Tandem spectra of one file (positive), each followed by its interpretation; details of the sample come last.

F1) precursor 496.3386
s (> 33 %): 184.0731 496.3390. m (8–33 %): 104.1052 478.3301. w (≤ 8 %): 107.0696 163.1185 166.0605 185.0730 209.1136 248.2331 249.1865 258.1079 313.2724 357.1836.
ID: Composition C24H51NO7P+; not identified further. Likely class: Glycerophospholipids. RT 369 s.
Peaks: m/z 496.3390 precursor | m/z 478.3301 C24H49NO6P+ | m/z 313.2724 C19H37O3+ | m/z 249.1865 C16H25O2+ | m/z 184.0731 C5H15NO4P+ | m/z 107.0696 C4H11O3+

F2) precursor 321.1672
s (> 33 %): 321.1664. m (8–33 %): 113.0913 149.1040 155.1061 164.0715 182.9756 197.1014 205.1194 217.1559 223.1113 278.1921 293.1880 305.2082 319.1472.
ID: No annotation. RT 248 s.

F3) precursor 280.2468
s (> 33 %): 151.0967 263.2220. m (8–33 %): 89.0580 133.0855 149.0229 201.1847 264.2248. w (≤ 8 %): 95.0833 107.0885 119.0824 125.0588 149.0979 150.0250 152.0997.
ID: C14H34NO4+; most likely C14H30O4 as [M+NH4]+. No structure assigned. RT 322 s.
Peaks: m/z 263.2220 C14H31O4+ | m/z 201.1847 C12H25O2+ | m/z 151.0967 C6H15O4+
Chance of each structure for C14H30O4 [M+NH4]+: 2-[2-(2-octoxyethoxy)ethoxy]ethanol, CCCCCCCCOCCOCCOCCO (18%) | 2-[2-[2-(6-methylheptoxy)ethoxy]ethoxy]ethanol, CC(C)CCCCCOCCOCCOCCO (5%) | 2-[2-[2-(5-methylheptoxy)ethoxy]ethoxy]ethanol, CCC(C)CCCCOCCOCCOCCO (4%) | other (73%)

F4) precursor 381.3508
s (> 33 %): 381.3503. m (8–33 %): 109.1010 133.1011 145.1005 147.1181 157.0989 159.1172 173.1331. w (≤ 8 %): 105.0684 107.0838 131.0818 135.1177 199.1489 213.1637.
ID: Composition C28H45+; not identified further. Likely class: Steroids and steroid derivatives. RT 507 s.
Peaks: m/z 381.3503 precursor | m/z 213.1637 C16H21+ | m/z 199.1489 C15H19+ | m/z 173.1331 C13H17+ | m/z 159.1172 C12H15+ | m/z 145.1005 C11H13+ | m/z 135.1177 C10H15+ | m/z 133.1011 C10H13+ | m/z 109.1010 C8H13+

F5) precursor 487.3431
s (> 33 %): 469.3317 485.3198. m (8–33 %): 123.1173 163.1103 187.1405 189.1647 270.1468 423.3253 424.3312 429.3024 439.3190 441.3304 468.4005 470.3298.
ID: Composition C30H47O5+; not identified further. RT 436 s.
Peaks: m/z 469.3317 C30H45O4+ | m/z 439.3190 C29H43O3+ | m/z 429.3024 C27H41O4+ | m/z 423.3253 C29H43O2+ | m/z 270.1468 C14H22O5+• | m/z 189.1647 C14H21+ | m/z 123.1173 C9H15+
Chance of each structure for C30H46O5 [M+H]+: Quillaic acid, CC1(C)CCC2(C(=O)O)C(O)CC3(C)C(=CCC4C5(C)CCC(O)C(C)(C=O)C5CCC43C)C2C1 (13%) | CC1CCC2(C(=O)O)CCC3(C)C(=CCC4C5(C)CC(=O)C(O)C(C)(CO)C5CCC43C)C2C1C (6%) | actinidic acid, C=C1CCC2(C(=O)O)CCC3(C)C(=CCC4C5(C)CC(O)C(O)C(C)(CO)C5CCC43C)C2C1C (5%) | other (76%)

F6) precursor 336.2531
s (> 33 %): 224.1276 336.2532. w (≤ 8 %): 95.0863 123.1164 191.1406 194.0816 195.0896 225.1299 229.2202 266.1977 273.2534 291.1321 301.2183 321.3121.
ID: Composition C20H34NO3+; not identified further. RT 451 s.
Peaks: m/z 336.2532 precursor | m/z 224.1276 C12H18NO3+ | m/z 195.0896 C10H13NO3+• | m/z 194.0816 C10H12NO3+ | m/z 95.0863 C7H11+

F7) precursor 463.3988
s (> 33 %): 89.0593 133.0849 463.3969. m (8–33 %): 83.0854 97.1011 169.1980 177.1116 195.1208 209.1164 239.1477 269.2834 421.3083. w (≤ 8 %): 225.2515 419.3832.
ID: C26H55O6+; most likely C26H54O6 as [M+H]+. No structure assigned. Likely class: Organooxygen compounds. RT 497 s.
Peaks: m/z 463.3969 precursor | m/z 269.2834 C18H37O+ | m/z 239.1477 C10H23O6+ | m/z 97.1011 C7H13+ | m/z 83.0854 C6H11+
Chance of each structure for C26H54O6 [M+H]+: 2-[2-[2-[2-(2-hexadecoxyethoxy)ethoxy]ethoxy]ethoxy]ethanol, CCCCCCCCCCCCCCCCOCCOCCOCCOCCOCCO (30%) | other (70%)

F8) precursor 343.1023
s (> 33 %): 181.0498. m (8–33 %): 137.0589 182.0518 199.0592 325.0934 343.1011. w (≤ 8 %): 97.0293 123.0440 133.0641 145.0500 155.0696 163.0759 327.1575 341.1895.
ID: Composition C15H19O9+; not identified further. RT 198 s.
Peaks: m/z 343.1011 precursor | m/z 325.0934 C15H17O8+ | m/z 199.0592 C9H11O5+ | m/z 181.0498 C9H9O4+ | m/z 163.0759 C10H11O2+ | m/z 155.0696 C8H11O3+ | m/z 145.0500 C6H9O4+ | m/z 137.0589 C8H9O2+ | m/z 133.0641 C9H9O+ | m/z 123.0440 C7H7O2+ | m/z 97.0293 C5H5O2+

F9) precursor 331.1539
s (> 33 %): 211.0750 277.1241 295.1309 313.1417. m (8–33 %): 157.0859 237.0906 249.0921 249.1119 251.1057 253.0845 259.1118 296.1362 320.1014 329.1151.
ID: Composition C19H23O5+; not identified further. RT 186 s.
Peaks: m/z 313.1417 C19H21O4+ | m/z 277.1241 C19H17O2+ | m/z 259.1118 C19H15O+ | m/z 253.0845 C16H13O3+ | m/z 251.1057 C17H15O2+ | m/z 249.1119 C14H17O4+ | m/z 249.0921 C17H13O2+ | m/z 237.0906 C16H13O2+ | m/z 211.0750 C14H11O2+ | m/z 157.0859 C8H13O3+

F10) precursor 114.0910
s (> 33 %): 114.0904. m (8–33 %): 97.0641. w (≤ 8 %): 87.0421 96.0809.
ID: Composition C6H12NO+; not identified further. RT 382 s.
Peaks: m/z 114.0904 precursor | m/z 97.0641 C6H9O+ | m/z 96.0809 C6H10N+
Chance of each structure: Caprolactam, OC1=NCCCCC1 as [M+H]+ (10%) | Aminocaproic acid, NCCCCCC(=O)O as [M+H-H2O]+ (4%) | cyclopentanecarboxamide, NC(=O)C1CCCC1 as [M+H]+ (3%) | other (83%)

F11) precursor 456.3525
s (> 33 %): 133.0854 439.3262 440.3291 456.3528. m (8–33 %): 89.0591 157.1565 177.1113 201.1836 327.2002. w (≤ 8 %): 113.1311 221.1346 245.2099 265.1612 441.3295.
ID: C22H50NO8+; most likely C22H46O8 as [M+NH4]+. No structure assigned. RT 329 s.
Peaks: m/z 456.3528 precursor | m/z 439.3262 C22H47O8+ | m/z 327.2002 C14H31O8+ | m/z 245.2099 C14H29O3+ | m/z 201.1836 C12H25O2+ | m/z 177.1113 C8H17O4+ | m/z 133.0854 C6H13O3+ | m/z 89.0591 C4H9O2+
Chance of each structure for C22H46O8 [M+NH4]+: CCCCCCCCOCCOCCOCCOCCOCCOCCOCCO (27%) | CCCCC(CC)COCCOCCOCCOCCOCCOCCOCCO (3%) | other (70%)

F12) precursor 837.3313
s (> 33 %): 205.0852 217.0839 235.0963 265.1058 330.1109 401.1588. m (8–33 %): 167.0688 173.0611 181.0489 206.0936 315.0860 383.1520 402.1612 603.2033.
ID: Composition C44H53O16+; not identified further. RT 206 s.
Peaks: m/z 603.2033 C30H35O13+ | m/z 401.1588 C22H25O7+ | m/z 330.1109 C18H18O6+• | m/z 315.0860 C17H15O6+ | m/z 265.1058 C14H17O5+ | m/z 235.0963 C13H15O4+ | m/z 206.0936 C12H14O3+• | m/z 205.0852 C12H13O3+ | m/z 181.0489 C9H9O4+

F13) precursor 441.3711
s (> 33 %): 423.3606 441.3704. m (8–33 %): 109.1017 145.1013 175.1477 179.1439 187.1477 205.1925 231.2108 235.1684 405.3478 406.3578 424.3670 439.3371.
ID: C30H49O2+; most likely C30H48O2 as [M+H]+. No structure assigned. RT 472 s.
Peaks: m/z 441.3704 precursor | m/z 423.3606 C30H47O+ | m/z 406.3578 C30H46+• | m/z 235.1684 C15H23O2+ | m/z 231.2108 C17H27+ | m/z 187.1477 C14H19+ | m/z 179.1439 C12H19O+ | m/z 175.1477 C13H19+ | m/z 145.1013 C11H13+ | m/z 109.1017 C8H13+

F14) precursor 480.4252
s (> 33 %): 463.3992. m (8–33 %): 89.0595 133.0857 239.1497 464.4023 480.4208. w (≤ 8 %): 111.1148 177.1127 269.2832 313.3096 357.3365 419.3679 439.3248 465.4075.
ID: C26H58NO6+; most likely C26H54O6 as [M+NH4]+. No structure assigned. Likely class: Organooxygen compounds. RT 499 s.
Peaks: m/z 480.4208 precursor | m/z 463.3992 C26H55O6+ | m/z 239.1497 C10H23O6+
Chance of each structure for C26H54O6 [M+NH4]+: 2-[2-[2-[2-(2-hexadecoxyethoxy)ethoxy]ethoxy]ethoxy]ethanol, CCCCCCCCCCCCCCCCOCCOCCOCCOCCOCCO (46%) | other (54%)

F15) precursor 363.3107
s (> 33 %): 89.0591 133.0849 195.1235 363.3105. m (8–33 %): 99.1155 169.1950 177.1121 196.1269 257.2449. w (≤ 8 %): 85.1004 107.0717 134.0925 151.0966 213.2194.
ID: Composition C20H43O5+; not identified further. Likely class: Organooxygen compounds. May be an in-source fragment. RT 416 s.
Peaks: m/z 363.3105 precursor | m/z 195.1235 C8H19O5+ | m/z 169.1950 C12H25+ | m/z 151.0966 C6H15O4+ | m/z 85.1004 C6H13+

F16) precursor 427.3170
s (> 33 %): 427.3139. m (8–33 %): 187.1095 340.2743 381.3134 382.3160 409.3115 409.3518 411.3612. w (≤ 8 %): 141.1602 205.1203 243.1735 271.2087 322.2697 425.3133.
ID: No annotation. RT 456 s.

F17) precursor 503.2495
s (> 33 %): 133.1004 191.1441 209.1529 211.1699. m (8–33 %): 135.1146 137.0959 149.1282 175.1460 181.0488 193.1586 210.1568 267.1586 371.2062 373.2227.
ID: C24H39O11+; most likely C24H38O11 as [M+H]+. No structure assigned. RT 197 s.
Peaks: m/z 373.2227 C19H33O7+ | m/z 371.2062 C19H31O7+ | m/z 267.1586 C15H23O4+ | m/z 211.1699 C13H23O2+ | m/z 209.1529 C13H21O2+ | m/z 193.1586 C13H21O+ | m/z 191.1441 C13H19O+ | m/z 181.0488 C9H9O4+ | m/z 137.0959 C9H13O+ | m/z 133.1004 C10H13+

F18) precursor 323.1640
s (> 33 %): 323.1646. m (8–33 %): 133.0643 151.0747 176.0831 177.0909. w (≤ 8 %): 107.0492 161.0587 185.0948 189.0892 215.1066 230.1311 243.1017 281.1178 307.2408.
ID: Composition C21H23O3+; not identified further. RT 333 s.
Peaks: m/z 323.1646 precursor | m/z 281.1178 C18H17O3+ | m/z 243.1017 C15H15O3+ | m/z 230.1311 C15H18O2+• | m/z 215.1066 C14H15O2+ | m/z 177.0909 C11H13O2+ | m/z 176.0831 C11H12O2+• | m/z 161.0587 C10H9O2+ | m/z 151.0747 C9H11O2+ | m/z 133.0643 C9H9O+ | m/z 107.0492 C7H7O+

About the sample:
Listed for the study as a whole: Homo sapiens, environmental samples
Acquired on: maXis
Preparation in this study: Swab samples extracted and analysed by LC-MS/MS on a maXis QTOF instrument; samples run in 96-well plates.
Material: house wall surface
Data set: Amazon skin and environmental samples
